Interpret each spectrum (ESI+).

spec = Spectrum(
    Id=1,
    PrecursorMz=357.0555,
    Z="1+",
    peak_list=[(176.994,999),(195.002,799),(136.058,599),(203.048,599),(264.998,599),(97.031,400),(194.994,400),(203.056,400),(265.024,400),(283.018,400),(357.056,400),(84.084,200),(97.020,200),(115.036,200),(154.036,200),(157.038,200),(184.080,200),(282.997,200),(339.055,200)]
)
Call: Likely formula C9H19O11P ([M+Na]+, ion C9H19NaO11P+). This ion alone may not settle the call. It comes off at 7.3 min.
Assigned peaks: 115.036 C3H8NaO3+; 176.994 C5H6O5P+ (C4H13NaO6 lost); 195.002 C3H9NaO6P+ (C6H10O5 lost); 203.048 C8H12O4P+ (CH7NaO7 lost); 203.056 C8H11O6+ (CH8NaO5P lost); 357.056 C9H19NaO11P+ (precursor)

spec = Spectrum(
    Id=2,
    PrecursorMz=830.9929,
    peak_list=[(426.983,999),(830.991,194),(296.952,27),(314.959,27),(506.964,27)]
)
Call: Not annotated. It comes off at 7.4 min.

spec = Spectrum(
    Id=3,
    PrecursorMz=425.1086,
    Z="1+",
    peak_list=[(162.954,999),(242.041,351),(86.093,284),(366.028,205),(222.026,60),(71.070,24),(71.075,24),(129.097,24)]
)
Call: Ion formula C13H27KN2O9P+; adduct and structure open. This ion alone may not settle the call. It comes off at 6.7 min.

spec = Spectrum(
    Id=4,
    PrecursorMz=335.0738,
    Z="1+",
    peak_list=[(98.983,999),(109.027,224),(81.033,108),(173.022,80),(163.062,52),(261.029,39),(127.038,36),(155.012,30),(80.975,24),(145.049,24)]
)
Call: Likely formula C9H19O11P ([M+H]+, ion C9H20O11P+). Likely class: Glycerophospholipids. It comes off at 7.4 min.
Ranked candidates for C9H19O11P [M+H]+: Glycerylphosphoinositol, O=P(O)(OCC(O)CO)OC1C(O)C(O)C(O)C(O)C1O: 0.39; O=P(O)(OCC(O)CO)OC1OC(CO)C(O)C(O)C1O: 0.04; O=P(O)(OC(CO)CO)OC1C(O)C(O)C(O)C(O)C1O (in silico): 0.03; not listed: 0.54
Assigned peaks: 81.033 C5H5O+; 98.983 H4O4P+; 109.027 C6H5O2+; 173.022 C3H10O6P+ (C6H10O5 lost)

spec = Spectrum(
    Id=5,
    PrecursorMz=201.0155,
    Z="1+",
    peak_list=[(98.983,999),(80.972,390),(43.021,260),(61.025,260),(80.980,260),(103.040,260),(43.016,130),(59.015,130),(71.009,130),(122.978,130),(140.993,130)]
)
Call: Likely formula C4H9O7P ([M+H]+, ion C4H10O7P+). It comes off at 6.8 min.
Ranked candidates for C4H9O7P [M+H]+: COC(=O)C(O)COP(=O)(O)O (in silico): 0.20; Erythrose 4-phosphate, O=CC(O)C(O)COP(=O)(O)O: 0.09; not listed: 0.71
Assigned peaks: 80.972 H2O3P+ (C4H8O4 lost); 98.983 H4O4P+ (C4H6O3 lost); 103.040 C4H7O3+ (H3PO4 lost)

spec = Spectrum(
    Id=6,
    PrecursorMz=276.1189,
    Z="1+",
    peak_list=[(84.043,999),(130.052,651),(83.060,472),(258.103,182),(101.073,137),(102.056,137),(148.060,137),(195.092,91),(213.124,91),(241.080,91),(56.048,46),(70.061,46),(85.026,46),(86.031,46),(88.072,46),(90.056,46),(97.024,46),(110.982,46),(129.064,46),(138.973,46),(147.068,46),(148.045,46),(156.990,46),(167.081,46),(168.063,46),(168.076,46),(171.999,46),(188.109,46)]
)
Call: Ion formula C10H18N3O6+; adduct and structure open. It comes off at 7.2 min.
Assigned peaks: 83.060 C4H7N2+ (C6H11NO6 lost); 84.043 C4H6NO+ (C6H12N2O5 lost); 90.056 C3H8NO2+ (C7H10N2O4 lost); 102.056 C4H8NO2+ (C6H10N2O4 lost); 148.060 C5H10NO4+ (C5H8N2O2 lost); 167.081 C8H11N2O2+ (C2H7NO4 lost); 168.076 C7H10N3O2+ (C3H8O4 lost); 241.080 C10H13N2O5+ (H2O + NH3 lost)

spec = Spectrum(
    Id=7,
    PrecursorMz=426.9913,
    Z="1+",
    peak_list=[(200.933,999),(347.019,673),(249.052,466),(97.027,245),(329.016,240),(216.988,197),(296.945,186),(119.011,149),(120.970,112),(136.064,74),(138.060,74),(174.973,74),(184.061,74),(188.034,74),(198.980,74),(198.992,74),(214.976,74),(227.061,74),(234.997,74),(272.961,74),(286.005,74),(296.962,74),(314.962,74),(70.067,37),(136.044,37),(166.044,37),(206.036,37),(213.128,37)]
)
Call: Uridine 5'-diphosphate, O=c1ccn(C2OC(COP(=O)(O)OP(=O)(O)O)C(O)C2O)c(=O)[nH]1 or a close isomer (C9H14N2O12P2, [M+Na]+). Likely class: Pyrimidine nucleotides. It comes off at 7.4 min.
Ranked candidates for C9H14N2O12P2 [M+Na]+: Uridine 5'-diphosphate, O=c1ccn(C2OC(COP(=O)(O)OP(=O)(O)O)C(O)C2O)c(=O)[nH]1: 0.45; not listed: 0.55
Assigned peaks: 119.011 C5H4NaO2+; 184.061 C8H10NO4+; 200.933 C2H3O7P2+; 329.016 C9H11N2NaO8P+ (H3PO4 lost)

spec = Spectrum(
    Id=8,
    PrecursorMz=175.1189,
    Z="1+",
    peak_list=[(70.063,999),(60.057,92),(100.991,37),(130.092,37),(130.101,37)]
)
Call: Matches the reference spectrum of Arginine. Formula C6H14N4O2, ion [M+H]+, structure N=C(N)NCCCC(N)C(=O)O. It comes off at 7.5 min.

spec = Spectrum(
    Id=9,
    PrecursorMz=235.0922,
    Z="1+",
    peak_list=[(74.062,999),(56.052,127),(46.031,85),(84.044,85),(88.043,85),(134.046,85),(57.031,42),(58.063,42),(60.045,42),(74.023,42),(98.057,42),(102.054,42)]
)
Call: Likely formula C8H14N2O6 ([M+H]+, ion C8H15N2O6+). It comes off at 7.2 min.
Ranked candidates for C8H14N2O6 [M+H]+: Thr-Asp, CC(O)C(N)C(=O)NC(CC(=O)O)C(=O)O: 0.43; not listed: 0.57
Assigned peaks: 60.045 C2H6NO+ (C6H9NO5 lost); 74.023 C2H4NO2+ (C6H11NO4 lost); 74.062 C3H8NO+ (C5H7NO5 lost); 84.044 C4H6NO+ (C4H9NO5 lost); 102.054 C4H8NO2+ (C4H7NO4 lost); 134.046 C4H8NO4+ (C4H7NO2 lost)

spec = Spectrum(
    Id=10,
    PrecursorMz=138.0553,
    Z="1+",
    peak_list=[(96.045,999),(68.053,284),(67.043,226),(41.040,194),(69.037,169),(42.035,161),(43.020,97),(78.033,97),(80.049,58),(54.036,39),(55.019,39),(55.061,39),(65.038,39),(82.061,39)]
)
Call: Ion formula C7H8NO2+; adduct and structure open. It comes off at 7.3 min.
Assigned peaks: 41.040 C3H5+ (C4H3NO2 lost); 42.035 C2H4N+ (C5H4O2 lost); 78.033 C5H4N+ (C2H4O2 lost); 80.049 C5H6N+ (C2H2O2 lost); 96.045 C5H6NO+ (C2H2O lost)

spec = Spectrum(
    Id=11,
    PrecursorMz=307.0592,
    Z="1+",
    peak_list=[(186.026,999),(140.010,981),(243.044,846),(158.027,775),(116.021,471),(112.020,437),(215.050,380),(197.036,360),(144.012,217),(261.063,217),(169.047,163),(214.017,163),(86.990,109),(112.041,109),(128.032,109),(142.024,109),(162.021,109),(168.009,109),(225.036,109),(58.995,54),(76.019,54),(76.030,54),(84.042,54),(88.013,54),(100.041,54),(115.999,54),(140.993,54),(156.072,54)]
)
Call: Likely formula C10H14N2O7S ([M+H]+, ion C10H15N2O7S+). Likely class: Carboxylic acids and derivatives. It comes off at 7.5 min.
Assigned peaks: 58.995 C2H3S+; 86.990 C3H3OS+; 112.020 C5H6NS+ (C5H9NO7 lost); 115.999 C3H2NO4+ (C7H13NO3S lost); 140.993 C4HN2O4+ (C6H14O3S lost); 144.012 C5H6NO2S+ (C5H9NO5 lost); 158.027 C6H8NO2S+ (C4H7NO5 lost); 162.021 C5H8NO3S+ (C5H7NO4 lost); 169.047 C3H9N2O6+ (C7H6OS lost); 197.036 C8H9N2O2S+ (C2H6O5 lost); 214.017 C8H8NO4S+ (C2H7NO3 lost); 215.050 C8H11N2O3S+ (C2H4O4 lost); 243.044 C9H11N2O4S+ (CH2O2 + H2O lost)

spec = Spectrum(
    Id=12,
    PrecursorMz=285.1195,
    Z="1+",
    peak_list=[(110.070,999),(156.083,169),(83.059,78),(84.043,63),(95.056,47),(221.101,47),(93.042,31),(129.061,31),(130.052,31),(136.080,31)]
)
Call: Likely formula C11H16N4O5 ([M+H]+, ion C11H17N4O5+). Likely class: Carboxylic acids and derivatives. It comes off at 7.4 min.
Ranked candidates for C11H16N4O5 [M+H]+: Glutamylhistidine, NC(CCC(=O)O)C(=O)NC(Cc1c[nH]cn1)C(=O)O: 0.22; not listed: 0.78
Assigned peaks: 83.059 C4H7N2+; 110.070 C5H8N3+ (C6H9NO5 lost)

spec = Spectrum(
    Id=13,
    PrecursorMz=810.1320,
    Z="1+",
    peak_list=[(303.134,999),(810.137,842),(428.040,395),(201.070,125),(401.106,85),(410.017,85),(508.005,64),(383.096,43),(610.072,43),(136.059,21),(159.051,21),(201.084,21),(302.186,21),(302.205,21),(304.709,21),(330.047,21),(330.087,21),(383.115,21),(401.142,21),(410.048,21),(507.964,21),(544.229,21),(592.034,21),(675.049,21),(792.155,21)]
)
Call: Ion formula C23H39N7O17P3S+; adduct and structure open. It comes off at 7.3 min.

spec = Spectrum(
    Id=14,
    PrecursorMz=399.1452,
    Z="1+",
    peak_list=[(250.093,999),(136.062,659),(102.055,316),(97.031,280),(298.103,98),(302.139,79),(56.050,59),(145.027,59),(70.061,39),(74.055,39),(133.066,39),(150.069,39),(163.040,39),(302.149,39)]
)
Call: Neutral formula C15H22N6O5S ([M+H]+); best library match S-adenosyl-L-methionine, SMILES C(C[S+](C)CC1OC(n2cnc3c(N)ncnc32)C(O)C1O)C(N)C(=O)[O-]. It comes off at 7.4 min.
Assigned peaks: 56.050 C3H6N+; 102.055 C4H8NO2+; 136.062 C5H6N5+ protonated adenine; 250.093 C10H12N5O3+ (*CC1OC(n2cnc3c(N)ncnc32)C(O)C1O)

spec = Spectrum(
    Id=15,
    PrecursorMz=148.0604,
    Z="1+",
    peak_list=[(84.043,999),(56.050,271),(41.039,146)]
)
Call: C5H9NO4, seen as [M+H]+. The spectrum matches glutamic acid, NC(CCC(=O)O)C(=O)O (MSI level 2). It comes off at 6.6 min.
Assigned peaks: 41.039 C3H5+ (C2H5NO4 lost); 56.050 C3H6N+ (C2H4O4 lost); 84.043 C4H6NO+ (CH2O2 + H2O lost)

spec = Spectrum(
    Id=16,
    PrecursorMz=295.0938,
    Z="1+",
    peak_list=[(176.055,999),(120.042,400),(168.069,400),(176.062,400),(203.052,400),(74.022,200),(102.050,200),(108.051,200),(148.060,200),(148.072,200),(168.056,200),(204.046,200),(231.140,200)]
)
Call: Ion formula C14H11N6O2+; adduct and structure open. It comes off at 7.2 min.
Ranked candidates for C14H12N6O3 [M+H-H2O]+: Pteroic acid, Nc1nc(O)c2nc(CNc3ccc(C(=O)O)cc3)cnc2n1: 0.30; not listed: 0.70
Assigned peaks: 148.060 C6H6N5+ (C8H5NO2 lost); 168.056 C10H6N3+ (C4H5N3O2 lost); 176.055 C7H6N5O+ (C7H5NO lost)

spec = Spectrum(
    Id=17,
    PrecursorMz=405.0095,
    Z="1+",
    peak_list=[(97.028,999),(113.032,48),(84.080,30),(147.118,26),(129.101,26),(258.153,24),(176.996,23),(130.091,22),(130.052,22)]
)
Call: [M+H]+, C9H14N2O12P2, C1(O)C(O)C(COP(=O)(O)OP(=O)(O)O)OC1n1ccc(=O)[nH]c1=O, Uridine 5'-diphosphate [level 2] Stereochemistry is not determined. It comes off at 7.3 min.
Assigned peaks: 97.028 C5H5O2+

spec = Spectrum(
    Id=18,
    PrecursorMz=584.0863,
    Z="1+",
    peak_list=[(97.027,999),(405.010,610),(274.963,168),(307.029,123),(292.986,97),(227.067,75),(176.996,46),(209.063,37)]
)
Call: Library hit: Uridine diphosphate glucose; C15H24N2O17P2; [M+NH4]+; O=c1ccn(C2OC(COP(=O)(O)OP(=O)(O)OC3OC(CO)C(O)C(O)C3O)C(O)C2O)c(=O)[nH]1. A positional isomer or stereoisomer could give the same spectrum. It comes off at 7.5 min.

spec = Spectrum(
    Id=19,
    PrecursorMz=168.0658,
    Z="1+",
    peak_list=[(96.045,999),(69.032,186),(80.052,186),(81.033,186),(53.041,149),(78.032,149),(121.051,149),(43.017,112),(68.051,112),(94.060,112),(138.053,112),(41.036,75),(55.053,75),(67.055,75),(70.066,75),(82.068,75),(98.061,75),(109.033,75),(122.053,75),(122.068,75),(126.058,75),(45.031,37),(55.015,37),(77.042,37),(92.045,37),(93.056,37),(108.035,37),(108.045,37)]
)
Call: Ion formula C8H10NO3+; adduct and structure open. It comes off at 7.4 min.
Assigned peaks: 43.017 C2H3O+ (C6H7NO2 lost); 55.053 C4H7+ (C4H3NO3 lost); 67.055 C5H7+ (C3H3NO3 lost); 69.032 C4H5O+ (C4H5NO2 lost); 70.066 C4H8N+ (C4H2O3 lost); 81.033 C5H5O+ (C3H5NO2 lost); 96.045 C5H6NO+ (C3H4O2 lost); 98.061 C5H8NO+ (C3H2O2 lost)

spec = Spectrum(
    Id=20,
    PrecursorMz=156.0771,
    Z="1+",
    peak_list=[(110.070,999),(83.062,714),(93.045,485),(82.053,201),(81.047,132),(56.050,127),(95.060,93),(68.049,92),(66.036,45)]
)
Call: histidine, C6H9N3O2, [M+H]+, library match (level 2). SMILES NC(Cc1cnc[nH]1)C(=O)O. It comes off at 7.4 min.
Assigned peaks: 56.050 C3H6N+ (C3H4N2O2 lost); 68.049 C4H6N+ (C2H4N2O2 lost); 83.062 C4H7N2+ (*Cc1cnc[nH]1); 93.045 C5H5N2+ (CH5NO2 lost); 95.060 C5H7N2+ (CH3NO2 lost); 110.070 C5H8N3+ histidine immonium

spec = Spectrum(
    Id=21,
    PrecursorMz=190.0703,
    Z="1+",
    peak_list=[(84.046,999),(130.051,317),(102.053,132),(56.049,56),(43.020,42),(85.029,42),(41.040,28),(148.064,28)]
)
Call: C7H11NO5, seen as [M+H]+. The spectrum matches N-acetyl-dl-glutamic acid, CC(=O)NC(CCC(=O)O)C(=O)O (MSI level 2). It comes off at 6.6 min.
Assigned peaks: 56.049 C3H6N+ (C4H6O5 lost); 84.046 C4H6NO+ (C3H6O4 lost); 85.029 C4H5O2+ (C3H7NO3 lost); 130.051 C5H8NO3+ (*CC(NC(C)=O)C(=O)O)

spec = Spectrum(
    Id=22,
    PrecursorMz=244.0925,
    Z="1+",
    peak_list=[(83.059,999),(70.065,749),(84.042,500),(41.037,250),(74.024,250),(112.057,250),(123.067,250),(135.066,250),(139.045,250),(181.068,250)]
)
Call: Ion formula C9H14N3O5+; adduct and structure open. This ion alone may not settle the call. It comes off at 7.3 min.
Assigned peaks: 41.037 C3H5+; 70.065 C4H8N+ (C5H6N2O5 lost); 74.024 C2H4NO2+ (C7H10N2O3 lost); 83.059 C4H7N2+ (C5H7NO5 lost); 135.066 C5H11O4+ (C4H3N3O lost)

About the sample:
Organism or sample type: Homo sapiens
Instrument: ABI Sciex 6600 TripleTOF
Study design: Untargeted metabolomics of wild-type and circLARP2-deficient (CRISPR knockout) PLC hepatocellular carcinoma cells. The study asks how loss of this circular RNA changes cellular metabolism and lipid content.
Genotype: circLARP2 knockout
Strain: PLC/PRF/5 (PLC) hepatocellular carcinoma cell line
Material: Cultured cells
Run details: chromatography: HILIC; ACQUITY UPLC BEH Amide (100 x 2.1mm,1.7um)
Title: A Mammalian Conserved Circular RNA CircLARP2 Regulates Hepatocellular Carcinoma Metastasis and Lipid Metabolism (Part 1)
